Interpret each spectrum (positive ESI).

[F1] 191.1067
strong (>30%): 191.1067 [C12H15O2+ precursor] 163.1119 [C11H15O+ (CO lost)] 149.0963 145.1013 131.0856
medium (5-30%): 173.0964 [C12H13O+ (H2O lost)] 149.0600 [C9H9O2+ (C3H6 lost)] 121.0650 [C8H9O+ (C4H6O lost)] 117.0700 [C9H9+ (C3H6O2 lost)] 105.0700 [C8H9+ (C4H6O2 lost)]
Call: The ion is C12H15O2+. Retention 8.1 min.

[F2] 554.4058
strong (>30%): 554.4069 [C31H56NO7+ precursor]
medium (5-30%): 536.3953 [C31H54NO6+ (H2O lost)] 518.3840 [C31H52NO5+ (2 H2O lost)] 312.2178 [C17H30NO4+] 151.1118 [C10H15O+] 149.0963 133.1015 107.0857 [C8H11+] 95.0857 [C7H11+] 93.0699 [C7H9+]
Call: Formula only (level 4): C31H55NO7, [M+H]+. Retention 8.1 min.

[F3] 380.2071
strong (>30%): 363.1806 [C20H27O6+ (NH3 lost)] 345.1698 [C20H25O5+ (H2O + NH3 lost)] 317.1751 [C19H25O4+ (CH5NO2 lost)] 211.1318 193.1225 [C12H17O2+] 175.1120 [C12H15O+] 153.0548 [C8H9O3+] 151.1120 [C10H15O+] 133.1013
medium (5-30%): 135.0442 [C8H7O2+]
Call: Ion C20H30NO6+, likely [M+NH4]+ of C20H26O6; structure open. Retention 8.1 min.

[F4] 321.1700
strong (>30%): 321.1698 [C18H25O5+ precursor] 303.1955 303.1592 [C18H23O4+ (H2O lost)] 261.1487 [C16H21O3+ (C2H4O2 lost)] 243.1382 [C16H19O2+ (C2H6O3 lost)] 229.1226 [C15H17O2+ (C3H8O3 lost)]
medium (5-30%): 201.1279 [C14H17O+] 187.1117 [C13H15O+] 145.1013 119.0857 [C9H11+]
Call: The ion is C18H25O5+. Retention 8.2 min.

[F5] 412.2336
strong (>30%): 377.1973 [C21H29O6+ (H2O + NH3 lost)] 363.1814 [C20H27O6+ (CH7NO lost)] 359.1854 [C21H27O5+ (2 H2O + NH3 lost)] 345.1702 [C20H25O5+ (CH9NO2 lost)] 317.1749 [C19H25O4+ (C2H9NO3 lost)] 303.1596 [C18H23O4+]
medium (5-30%): 395.2134 363.1427 299.1644 [C19H23O3+] 149.0963
Call: Ion C21H34NO7+, likely [M+NH4]+ of C21H30O7; structure open. Retention 8.2 min.

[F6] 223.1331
strong (>30%): 163.1119 [C11H15O+ (C2H4O2 lost)] 149.0963 145.1013 131.0856
medium (5-30%): 223.1331 [C13H19O3+ precursor] 191.1068 [C12H15O2+ (CH4O lost)] 147.0806 [C10H11O+ (C3H8O2 lost)] 121.1013 [C9H13+] 105.0700 [C8H9+] 93.0700 [C7H9+]
Call: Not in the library, but it fragments like Methyl jasmonate (CCC=CCC1C(=O)CCC1CC(=O)OC) offset by -2.0157 = -H2. (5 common, 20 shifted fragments) That gives C13H18O3 ([M+H]+). Reads as two fewer hydrogens (one more ring or double bond). The scaffold is a hypothesis. Retention 8.2 min.

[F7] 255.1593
strong (>30%): 223.1329 [C13H19O3+ (CH4O lost)] 191.1066 [C12H15O2+ (C2H8O2 lost)] 163.1117 [C11H15O+ (C3H8O3 lost)] 149.0961 145.1012 131.0855
medium (5-30%): 205.1223 [C13H17O2+ (CH6O2 lost)] 173.0961 [C12H13O+ (C2H10O3 lost)] 147.0804 121.1012 [C9H13+]
Call: Ion C14H23O4+, likely [M+H]+ of C14H22O4; structure open. Retention 8.2 min.

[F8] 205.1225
strong (>30%): 205.1220 [C13H17O2+ precursor] 145.1013 131.0857
medium (5-30%): 187.1121 [C13H15O+ (H2O lost)] 177.0912 [C11H13O2+ (C2H4 lost)] 149.0599 [C9H9O2+ (C4H8 lost)] 117.0700 [C9H9+ (C4H8O2 lost)] 105.0700 [C8H9+] 91.0543 [C7H7+] 85.0286 [C4H5O2+]
Call: The ion is C13H17O2+. Retention 8.2 min.

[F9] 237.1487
strong (>30%): 237.1486 [C14H21O3+ precursor] 219.1382 [C14H19O2+ (H2O lost)] 205.0861 191.1432 [C13H19O+ (CH2O2 lost)] 179.1068 [C11H15O2+ (C3H6O lost)] 177.0913 [C11H13O2+ (C3H8O lost)] 159.0807 [C11H11O+ (C3H10O2 lost)] 135.0805 [C9H11O+] 133.1013 131.0857
Call: The ion is C14H21O3+. Retention 8.2 min.

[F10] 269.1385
strong (>30%): 205.0861 [C12H13O3+ (C2H8O2 lost)] 131.0856
medium (5-30%): 237.1124 [C13H17O4+ (CH4O lost)] 191.1067 [C12H15O2+ (C2H6O3 lost)] 177.0911 [C11H13O2+ (C3H8O3 lost)] 159.0804 [C11H11O+] 141.0547 [C7H9O3+] 133.1012 113.0598 [C6H9O2+] 95.0492 [C6H7O+]
Call: The ion is C14H21O5+. Retention 8.2 min.

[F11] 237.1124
strong (>30%): 205.0862 [C12H13O3+ (CH4O lost)] 177.0912 [C11H13O2+ (C2H4O2 lost)] 159.0807 [C11H11O+ (C2H6O3 lost)] 131.0857 95.0493 [C6H7O+]
medium (5-30%): 219.1382 191.1431 149.0963 135.0805 [C9H11O+] 133.1013
Call: The ion is C13H17O4+. Retention 8.2 min.

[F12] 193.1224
strong (>30%): 133.1013 119.0857 [C9H11+ (C3H6O2 lost)] 105.0700 [C8H9+ (C4H8O2 lost)] 91.0544 [C7H7+]
medium (5-30%): 193.1227 [C12H17O2+ precursor] 161.0963 [C11H13O+ (CH4O lost)] 151.1120 [C10H15O+ (C2H2O lost)]
weak (<5%): 147.1170 [C11H15+ (CH2O2 lost)] 131.0857 93.0701
Call: The ion is C12H17O2+. Retention 8.2 min.

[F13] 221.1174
strong (>30%): 221.1176 [C13H17O3+ precursor] 161.0963 [C11H13O+ (C2H4O2 lost)] 147.0806 [C10H11O+ (C3H6O2 lost)]
medium (5-30%): 193.1226 [C12H17O2+ (CO lost)] 189.0911 [C12H13O2+ (CH4O lost)] 143.0857 [C11H11+ (C2H6O3 lost)] 133.1013 119.0857 [C9H11+] 105.0701 [C8H9+] 91.0544 [C7H7+]
Call: The ion is C13H17O3+. Retention 8.2 min.

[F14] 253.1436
strong (>30%): 221.1175 [C13H17O3+ (CH4O lost)] 161.0963 [C11H13O+ (C3H8O3 lost)]
medium (5-30%): 193.1225 [C12H17O2+ (C2H4O2 lost)] 189.0912 179.1068 [C11H15O2+ (C3H6O2 lost)] 147.0806 [C10H11O+] 143.0857 133.1013 119.0857 [C9H11+] 105.0700 [C8H9+]
Call: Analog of Methyl jasmonate (CCC=CCC1C(=O)CCC1CC(=O)OC); mass difference +27.9949, +CO. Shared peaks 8, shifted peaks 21. Formula C14H20O4, [M+H]+. The formula is firmer than the structure. Retention 8.2 min.

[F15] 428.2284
strong (>30%): 393.1910 [C21H29O7+ (H2O + NH3 lost)] 379.1762 [C20H27O7+ (CH7NO lost)] 361.1643 [C20H25O6+ (CH9NO2 lost)] 333.1700 [C19H25O5+ (C2H9NO3 lost)] 329.1384 [C19H21O5+ (C2H13NO3 lost)] 315.1593 [C19H23O4+] 301.1438 [C18H21O4+] 283.1335 [C18H19O3+] 255.1381 99.0442 [C5H7O2+]
Call: Ion C21H34NO8+, likely [M+NH4]+ of C21H30O8; structure open. Retention 8.2 min.

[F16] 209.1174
strong (>30%): 209.1169 [C12H17O3+ precursor] 191.1068 [C12H15O2+ (H2O lost)] 149.0963 145.1013 131.0856 107.0856 [C8H11+]
medium (5-30%): 163.1119 [C11H15O+ (CH2O2 lost)] 121.1013 [C9H13+ (C3H4O3 lost)] 121.0649 [C8H9O+ (C4H8O2 lost)] 93.0700 [C7H9+]
Call: The ion is C12H17O3+. Retention 8.3 min.

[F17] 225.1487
strong (>30%): 165.0735 151.1120 [C10H15O+ (C3H6O2 lost)] 147.1170 [C11H15+ (C2H6O3 lost)] 133.1013
medium (5-30%): 207.1384 [C13H19O2+ (H2O lost)] 193.1225 [C12H17O2+ (CH4O lost)] 175.1120 [C12H15O+ (CH6O2 lost)] 105.0700 [C8H9+] 93.0700 [C7H9+] 91.0543 [C7H7+]
Call: Ion C13H21O3+, likely [M+H]+ of C13H20O3; structure open. Retention 8.3 min.
Ranked candidates for C13H20O3 [M+H]+: Methyl jasmonate, CCC=CCC1C(=O)CCC1CC(=O)OC, p=0.22; something else, p=0.78

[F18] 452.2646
strong (>30%): 207.1018 [C12H15O3+]
medium (5-30%): 225.1123 [C12H17O4+] 211.1329 [C12H19O3+] 189.0911 [C12H13O2+] 167.0704 [C9H11O3+] 165.0912 [C10H13O2+] 151.1119 [C10H15O+] 147.0806 [C10H11O+] 133.1013 119.0857 [C9H11+]
Call: Ion C24H38NO7+, likely [M+NH4]+ of C24H34O7; structure open. Retention 8.3 min.

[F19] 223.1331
strong (>30%): 223.1329 [C13H19O3+ precursor] 191.1069 [C12H15O2+ (CH4O lost)] 163.1119 [C11H15O+ (C2H4O2 lost)] 149.0963 145.1013 131.0857 121.1013 [C9H13+]
medium (5-30%): 147.0806 [C10H11O+ (C3H8O2 lost)] 107.0856 [C8H11+] 93.0700 [C7H9+]
Call: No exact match. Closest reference: Methyl jasmonate, CCC=CCC1C(=O)CCC1CC(=O)OC ([M+H]+ 225.1485), shifted by -2.0157 (-H2). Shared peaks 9, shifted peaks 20. Formula C13H18O3, [M+H]+. Reads as two fewer hydrogens (one more ring or double bond). The formula is firmer than the structure. Retention 8.3 min.

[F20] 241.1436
strong (>30%): 223.1330 [C13H19O3+ (H2O lost)] 191.1068 [C12H15O2+ (CH6O2 lost)] 163.1119 [C11H15O+ (C2H6O3 lost)] 149.0963 145.1013 131.0856 121.1013 [C9H13+]
medium (5-30%): 205.1224 [C13H17O2+ (2 H2O lost)] 147.0805 [C10H11O+ (C3H10O3 lost)] 107.0856 [C8H11+]
Call: Level 3: related to the [M+H]+ ion of 12-hydroxyjasmonic acid, O=C(O)CC1CCC(=O)C1CC=CCCO, with +CH2 (+14.0157 Da). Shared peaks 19, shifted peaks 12. That gives C13H20O4 ([M+H]+). Probably one more CH2 (methylated form or homolog); the site is not known. The link is tentative. Retention 8.3 min.

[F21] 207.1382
strong (>30%): 207.1385 [C13H19O2+ precursor]
medium (5-30%): 165.1275 [C11H17O+ (C2H2O lost)] 151.1118 [C10H15O+ (C3H4O lost)] 147.1169 [C11H15+ (C2H4O2 lost)] 147.0805 [C10H11O+ (C3H8O lost)] 133.1012 123.1169 [C9H15+ (C4H4O2 lost)] 119.0856 [C9H11+ (C4H8O2 lost)] 91.0543 [C7H7+] 85.0285 [C4H5O2+]
Call: The ion is C13H19O2+. Retention 8.3 min.

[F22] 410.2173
strong (>30%): 393.1900 [C21H29O7+ (NH3 lost)] 375.2185 375.1797 [C21H27O6+ (H2O + NH3 lost)] 361.1647 [C20H25O6+ (CH7NO lost)] 347.1859 [C20H27O5+ (CH5NO2 lost)] 343.1545 [C20H23O5+ (CH9NO2 lost)] 333.1699 [C19H25O5+ (C2H7NO2 lost)] 315.1591 [C19H23O4+ (C2H9NO3 lost)] 297.1488 [C19H21O3+] 119.0856 [C9H11+]
Call: Ion C21H32NO7+, likely [M+NH4]+ of C21H28O7; structure open. Retention 8.3 min.

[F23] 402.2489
strong (>30%): 321.1705 [C18H25O5+ (C2H11NO2 lost)] 303.1597 [C18H23O4+ (C2H13NO3 lost)] 193.1225 [C12H17O2+] 191.1068 [C12H15O2+] 179.1068 [C11H15O2+] 161.0963 [C11H13O+] 151.1119 [C10H15O+] 149.0963 133.1013 99.0442 [C5H7O2+]
Call: The ion is C20H36NO7+. Retention 8.3 min.

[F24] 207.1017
strong (>30%): 207.1018 [C12H15O3+ precursor] 147.1170 147.0806 [C10H11O+ (C2H4O2 lost)] 133.1013 119.0857 [C9H11+ (C3H4O3 lost)]
medium (5-30%): 161.0963 [C11H13O+ (CH2O2 lost)] 151.1120 [C10H15O+ (C2O2 lost)] 123.0806 [C8H11O+ (C4H4O2 lost)] 105.0700 [C8H9+] 91.0543 [C7H7+]
Call: The ion is C12H15O3+. Retention 8.3 min.

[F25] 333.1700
strong (>30%): 333.1699 [C19H25O5+ precursor] 315.1958 315.1591 [C19H23O4+ (H2O lost)] 273.1489 [C17H21O3+ (C2H4O2 lost)] 255.1383 [C17H19O2+ (C2H6O3 lost)] 241.1223 [C16H17O2+ (C3H8O3 lost)] 171.1169 [C13H15+] 143.0856 [C11H11+] 119.0857 [C9H11+] 107.0857 [C8H11+]
Call: The ion is C19H25O5+. Retention 8.4 min.

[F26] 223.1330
strong (>30%): 223.1333 [C13H19O3+ precursor] 191.1068 [C12H15O2+ (CH4O lost)] 163.1120 [C11H15O+ (C2H4O2 lost)] 149.0963 145.1013 131.0857
medium (5-30%): 135.1169 121.1013 [C9H13+] 107.0856 [C8H11+] 93.0700 [C7H9+]
Call: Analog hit: Methyl jasmonate | CCC=CCC1C(=O)CCC1CC(=O)OC | [M+H]+ | delta -2.0157 | -H2. (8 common, 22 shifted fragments) Formula C13H18O3, [M+H]+. Reads as two fewer hydrogens (one more ring or double bond). Treat the relationship as a lead only. Retention 8.4 min.

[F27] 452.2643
strong (>30%): 207.1018 [C12H15O3+]
medium (5-30%): 225.1117 [C12H17O4+] 182.1179 [C10H16NO2+] 165.0912 [C10H13O2+] 151.1119 [C10H15O+] 147.0806 [C10H11O+] 133.1013 119.0856 [C9H11+] 116.0708 105.0700 [C8H9+]
Call: Ion C24H38NO7+, likely [M+NH4]+ of C24H34O7; structure open. Retention 8.4 min.

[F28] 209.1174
strong (>30%): 209.1168 [C12H17O3+ precursor] 149.0963 145.1013 131.0857 107.0857 [C8H11+] 93.0700 [C7H9+]
medium (5-30%): 191.1069 [C12H15O2+ (H2O lost)] 163.1120 [C11H15O+ (CH2O2 lost)] 135.1170 [C10H15+ (C2H2O3 lost)] 121.1013 [C9H13+ (C3H4O3 lost)]
Call: The ion is C12H17O3+. Retention 8.4 min.

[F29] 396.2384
strong (>30%): 347.1858 [C20H27O5+ (CH7NO lost)]
medium (5-30%): 361.2015 [C21H29O5+ (H2O + NH3 lost)] 247.1328 [C15H19O3+] 245.1540 [C16H21O2+] 229.1228 221.1538 [C14H21O2+] 205.1225 [C13H17O2+] 201.1275 [C14H17O+] 159.1171 [C12H15+] 121.1013 [C9H13+]
Call: Ion C21H34NO6+, likely [M+NH4]+ of C21H30O6; structure open. Retention 8.5 min.

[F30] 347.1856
strong (>30%): 347.1853 [C20H27O5+ precursor] 329.1744 [C20H25O4+ (H2O lost)] 287.1641 [C18H23O3+ (C2H4O2 lost)] 269.1535 [C18H21O2+ (C2H6O3 lost)] 221.1538 [C14H21O2+] 159.1170 [C12H15+] 121.1012 [C9H13+]
medium (5-30%): 145.1011 133.1012 107.0855 [C8H11+]
Call: The ion is C20H27O5+. Retention 8.5 min.

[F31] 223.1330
strong (>30%): 223.1322 [C13H19O3+ precursor] 191.1068 [C12H15O2+ (CH4O lost)] 163.1119 [C11H15O+ (C2H4O2 lost)] 149.0963 145.1014 131.0857
medium (5-30%): 205.1225 [C13H17O2+ (H2O lost)] 121.1013 [C9H13+] 107.0856 [C8H11+] 93.0700 [C7H9+]
Call: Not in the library, but it fragments like Methyl jasmonate (CCC=CCC1C(=O)CCC1CC(=O)OC) offset by -2.0157 = -H2. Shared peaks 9, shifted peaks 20. That gives C13H18O3 ([M+H]+). Likely change: two fewer hydrogens (one more ring or double bond). The formula is firmer than the structure. Retention 8.5 min.

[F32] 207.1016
strong (>30%): 207.1017 [C12H15O3+ precursor] 151.0755 [C9H11O2+ (C3H4O lost)] 147.1169 147.0806 [C10H11O+ (C2H4O2 lost)] 133.1013 123.1169 [C9H15+ (C3O3 lost)] 119.0857 [C9H11+ (C3H4O3 lost)] 105.0700 [C8H9+] 85.0286 [C4H5O2+]
medium (5-30%): 91.0543 [C7H7+]
Call: The ion is C12H15O3+. Retention 8.5 min.

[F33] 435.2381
strong (>30%): 207.1017 [C12H15O3+]
medium (5-30%): 276.2690 165.0915 [C10H13O2+] 151.1119 [C10H15O+] 147.0805 [C10H11O+] 133.1013 131.1180 119.0856 [C9H11+] 114.0915 93.0700 [C7H9+]
Call: The ion is C24H35O7+. Retention 8.5 min.

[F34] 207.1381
strong (>30%): 207.1384 [C13H19O2+ precursor] 151.0755 [C9H11O2+ (C4H8 lost)] 147.1170 [C11H15+ (C2H4O2 lost)] 133.1013 123.1169 [C9H15+ (C4H4O2 lost)] 85.0286 [C4H5O2+]
medium (5-30%): 147.0806 [C10H11O+ (C3H8O lost)] 119.0856 [C9H11+ (C4H8O2 lost)] 105.0700 [C8H9+] 91.0543 [C7H7+]
Call: The ion is C13H19O2+. Retention 8.5 min.

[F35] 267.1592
strong (>30%): 235.1332 [C14H19O3+ (CH4O lost)] 175.1120 [C12H15O+ (C3H8O3 lost)]
medium (5-30%): 267.1592 [C15H23O4+ precursor] 253.1437 [C14H21O4+ (CH2 lost)] 207.1380 [C13H19O2+ (C2H4O2 lost)] 203.1433 [C14H19O+ (CH2O2 + H2O lost)] 189.1275 [C13H17O+ (C2H6O3 lost)] 123.0442 [C7H7O2+] 121.1013 [C9H13+] 99.0441 [C5H7O2+]
Call: The ion is C15H23O4+. Retention 8.6 min.

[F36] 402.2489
strong (>30%): 225.1481 [C13H21O3+] 211.1320 193.1225 [C12H17O2+] 151.1120 [C10H15O+] 147.1170 [C11H15+] 133.1013 129.0911 [C7H13O2+] 101.0599 [C5H9O2+] 99.0442 [C5H7O2+] 97.0650 [C6H9O+]
Call: Ion C20H36NO7+, likely [M+NH4]+ of C20H32O7; structure open. Retention 8.6 min.

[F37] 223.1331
strong (>30%): 191.1069 [C12H15O2+ (CH4O lost)] 163.1120 [C11H15O+ (C2H4O2 lost)] 149.0963 145.1014 131.0857 121.1013 [C9H13+]
medium (5-30%): 223.1329 [C13H19O3+ precursor] 205.1226 [C13H17O2+ (H2O lost)] 107.0857 [C8H11+] 93.0700 [C7H9+]
Call: Level 3: related to the [M+H]+ ion of Methyl jasmonate, CCC=CCC1C(=O)CCC1CC(=O)OC, with -H2 (-2.0157 Da). 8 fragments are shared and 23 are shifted. Ion C13H19O3+, neutral C13H18O3. Probably two fewer hydrogens (one more ring or double bond); the site is not known. The link is tentative. Retention 8.6 min.

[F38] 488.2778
strong (>30%): 184.0736 [C5H15NO4P+] 104.1071 [C5H14NO+]
medium (5-30%): 488.2832 [C24H43NO7P+ precursor] 470.2680 [C24H41NO6P+ (H2O lost)] 145.1013 133.1013 131.0857 124.9999 [C2H6O4P+] 86.0966 [C5H12N+]
weak (<5%): 93.0700 [C7H9+]
Call: Level 3: LPC 16:4 | C24H42NO7P | [M+H]+. Double-bond position and branching are not determined. Retention 8.6 min.

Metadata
Source given for the study: Ocean Environmental Samples
MS platform: Q Exactive
Method: Q Exactive
Setting: ocean, CCE P2107 cruise
Project: 220420 CCEP2107JA EnvMetabOrbi
